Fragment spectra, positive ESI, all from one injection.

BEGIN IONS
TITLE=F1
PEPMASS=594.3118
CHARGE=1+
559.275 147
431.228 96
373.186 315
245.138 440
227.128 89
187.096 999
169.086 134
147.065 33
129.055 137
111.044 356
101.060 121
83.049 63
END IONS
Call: Ion C27H48NO13+, likely [M+NH4]+ of C27H44O13; structure open. Retention 510 s.
Peak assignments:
  559.275 = C27H43O12+
  431.228 = C21H35O9+
  373.186 = C18H29O8+
  245.138 = C12H21O5+
  227.128 = C12H19O4+
  187.096 = C9H15O4+
  169.086 = C9H13O3+
  129.055 = C6H9O3+
  111.044 = C6H7O2+
  101.060 = C5H9O2+
  83.049 = C5H7O+

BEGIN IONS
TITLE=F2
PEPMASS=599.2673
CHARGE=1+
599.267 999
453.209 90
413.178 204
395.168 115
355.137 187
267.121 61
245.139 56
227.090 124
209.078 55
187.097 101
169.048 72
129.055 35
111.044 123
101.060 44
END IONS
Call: Ion C27H44NaO13+, likely [M+Na]+ of C27H44O13; structure open. Retention 510 s.
Peak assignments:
  599.267 = C27H44NaO13+ (precursor)
  453.209 = C21H34NaO9+
  413.178 = C18H30NaO9+
  395.168 = C18H28NaO8+
  355.137 = C15H24NaO8+
  267.121 = C12H20NaO5+
  245.139 = C12H21O5+
  227.090 = C9H16NaO5+
  209.078 = C9H14NaO4+
  187.097 = C9H15O4+
  169.048 = C6H10NaO4+
  129.055 = C6H9O3+
  111.044 = C6H7O2+
  101.060 = C5H9O2+

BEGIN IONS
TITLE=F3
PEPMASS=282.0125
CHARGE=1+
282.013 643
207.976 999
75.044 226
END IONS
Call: Formula only (level 4): C12H12BrNO2, [M+H]+. Retention 513 s.
Peak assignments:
  282.013 = C12H13BrNO2+ (precursor)
  207.976 = C9H7BrN+
  75.044 = C3H7O2+

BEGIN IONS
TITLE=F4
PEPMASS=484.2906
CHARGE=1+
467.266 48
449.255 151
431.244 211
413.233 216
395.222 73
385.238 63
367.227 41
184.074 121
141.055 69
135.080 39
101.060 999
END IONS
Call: Ion C25H42NO8+, likely [M+NH4]+ of C25H38O8; structure open. Retention 520 s.
Peak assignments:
  449.255 = C25H37O7+
  431.244 = C25H35O6+
  413.233 = C25H33O5+
  395.222 = C25H31O4+
  385.238 = C24H33O4+
  367.227 = C24H31O3+
  184.074 = C9H12O4+•
  141.055 = C7H9O3+
  101.060 = C5H9O2+

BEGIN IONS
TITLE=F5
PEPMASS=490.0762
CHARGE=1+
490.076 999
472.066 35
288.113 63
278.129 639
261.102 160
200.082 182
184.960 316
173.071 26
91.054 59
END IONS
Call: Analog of Coelenteramide (OC(Cc1ccc(O)cc1)=Nc1ncc(-c2ccc(O)cc2)nc1Cc1ccccc1); mass difference +77.9105, +Br -H. (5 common, 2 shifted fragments) That gives C25H20BrN3O3 ([M+H]+). Suggests a brominated form. The scaffold is a hypothesis. Retention 521 s.
Peak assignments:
  490.076 = C25H21BrN3O3+ (precursor)
  472.066 = C25H19BrN3O2+
  288.113 = C18H14N3O+
  278.129 = C17H16N3O+
  261.102 = C17H13N2O+
  200.082 = C11H10N3O+
  184.960 = C7H6BrO+
  91.054 = C7H7+

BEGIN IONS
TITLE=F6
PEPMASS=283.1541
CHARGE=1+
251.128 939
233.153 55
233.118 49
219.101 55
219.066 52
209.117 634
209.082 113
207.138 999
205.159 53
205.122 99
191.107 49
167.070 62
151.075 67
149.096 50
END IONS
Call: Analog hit: Methyl jasmonate | CCC=CCC1C(=O)CCC1CC(=O)OC | [M+H]+ | delta +58.0055 | +C2H2O2. (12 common, 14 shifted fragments) That gives C15H22O5 ([M+H]+). The link is tentative. Retention 523 s.
Peak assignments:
  251.128 = C14H19O4+
  233.118 = C14H17O3+
  209.117 = C12H17O3+
  207.138 = C13H19O2+
  205.122 = C13H17O2+
  191.107 = C12H15O2+
  167.070 = C9H11O3+
  151.075 = C9H11O2+
  149.096 = C10H13O+

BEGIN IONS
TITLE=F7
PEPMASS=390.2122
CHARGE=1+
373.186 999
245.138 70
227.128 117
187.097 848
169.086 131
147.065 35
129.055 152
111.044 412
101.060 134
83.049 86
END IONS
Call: Composition C18H32NO8+; not identified further. Retention 537 s.
Peak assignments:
  373.186 = C18H29O8+
  245.138 = C12H21O5+
  227.128 = C12H19O4+
  187.097 = C9H15O4+
  169.086 = C9H13O3+
  129.055 = C6H9O3+
  111.044 = C6H7O2+
  101.060 = C5H9O2+
  83.049 = C5H7O+

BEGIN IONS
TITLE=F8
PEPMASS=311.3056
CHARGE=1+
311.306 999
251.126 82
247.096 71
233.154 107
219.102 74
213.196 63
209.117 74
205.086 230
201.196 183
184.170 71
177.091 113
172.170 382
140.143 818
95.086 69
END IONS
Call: Ion C19H39N2O+, likely [M+H]+ of C19H38N2O; structure open. Retention 539 s.
Peak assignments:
  311.306 = C19H39N2O+ (precursor)
  213.196 = C12H25N2O+
  201.196 = C11H25N2O+
  184.170 = C11H22NO+
  172.170 = C10H22NO+
  140.143 = C9H18N+
  95.086 = C7H11+

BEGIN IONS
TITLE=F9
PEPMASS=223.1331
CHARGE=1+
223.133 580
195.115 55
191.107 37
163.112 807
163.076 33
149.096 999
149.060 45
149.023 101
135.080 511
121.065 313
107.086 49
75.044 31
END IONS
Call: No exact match. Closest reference: Methyl jasmonate, CCC=CCC1C(=O)CCC1CC(=O)OC ([M+H-H2O]+ 207.1380), shifted by +15.9949 (+O). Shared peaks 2, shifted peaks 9. Ion formula C13H19O3+. Probably an extra oxygen (hydroxylated or oxidized form); the site is not known. The link is tentative. Retention 539 s.
Peak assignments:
  223.133 = C13H19O3+ (precursor)
  191.107 = C12H15O2+
  163.112 = C11H15O+
  149.096 = C10H13O+
  149.060 = C9H9O2+
  135.080 = C9H11O+
  121.065 = C8H9O+
  107.086 = C8H11+

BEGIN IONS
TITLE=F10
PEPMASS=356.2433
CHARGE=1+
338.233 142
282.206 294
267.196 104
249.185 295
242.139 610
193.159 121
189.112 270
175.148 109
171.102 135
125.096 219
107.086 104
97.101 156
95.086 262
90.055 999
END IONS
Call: Ion C19H34NO5+, likely [M+H]+ of C19H33NO5; structure open. Likely class: Carboxylic acids and derivatives. Retention 554 s.
Peak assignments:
  338.233 = C19H32NO4+
  282.206 = C16H28NO3+
  267.196 = C16H27O3+
  249.185 = C16H25O2+
  242.139 = C12H20NO4+
  193.159 = C13H21O+
  189.112 = C9H17O4+
  175.148 = C13H19+
  171.102 = C9H15O3+
  125.096 = C8H13O+
  107.086 = C8H11+
  97.101 = C7H13+
  95.086 = C7H11+
  90.055 = C3H8NO2+

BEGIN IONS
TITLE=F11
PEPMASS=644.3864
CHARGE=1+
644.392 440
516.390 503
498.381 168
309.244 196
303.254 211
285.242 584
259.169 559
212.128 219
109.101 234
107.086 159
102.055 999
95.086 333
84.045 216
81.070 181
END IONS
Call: Composition C29H58NO14+; not identified further. Retention 566 s.
Peak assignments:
  644.392 = C29H58NO14+ (precursor)
  309.244 = C19H33O3+
  303.254 = C17H35O4+
  285.242 = C17H33O3+
  259.169 = C17H23O2+
  212.128 = C11H18NO3+
  109.101 = C8H13+
  107.086 = C8H11+
  95.086 = C7H11+
  81.070 = C6H9+

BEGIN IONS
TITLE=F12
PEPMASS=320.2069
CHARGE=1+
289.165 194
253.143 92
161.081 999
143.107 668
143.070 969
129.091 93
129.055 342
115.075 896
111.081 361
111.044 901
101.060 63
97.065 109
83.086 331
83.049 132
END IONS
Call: Ion C15H30NO6+, likely [M+NH4]+ of C15H26O6; structure open. Retention 568 s.
Peak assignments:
  289.165 = C14H25O6+
  253.143 = C14H21O4+
  161.081 = C7H13O4+
  143.107 = C8H15O2+
  143.070 = C7H11O3+
  129.091 = C7H13O2+
  129.055 = C6H9O3+
  115.075 = C6H11O2+
  111.081 = C7H11O+
  111.044 = C6H7O2+
  101.060 = C5H9O2+
  97.065 = C6H9O+
  83.086 = C6H11+
  83.049 = C5H7O+

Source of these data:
Source given for the study: Ocean Environmental Samples
Mass spectrometer: Q Exactive
Study design: Environmental ocean samples from a plumes and blooms study were profiled by untargeted LC-MS on a Q Exactive. Domoic acid and related standards are included as reference compounds.
Method: Q Exactive LC-MS
Project: 220420 PlumesBlooms EnvMetabOrbi
MassIVE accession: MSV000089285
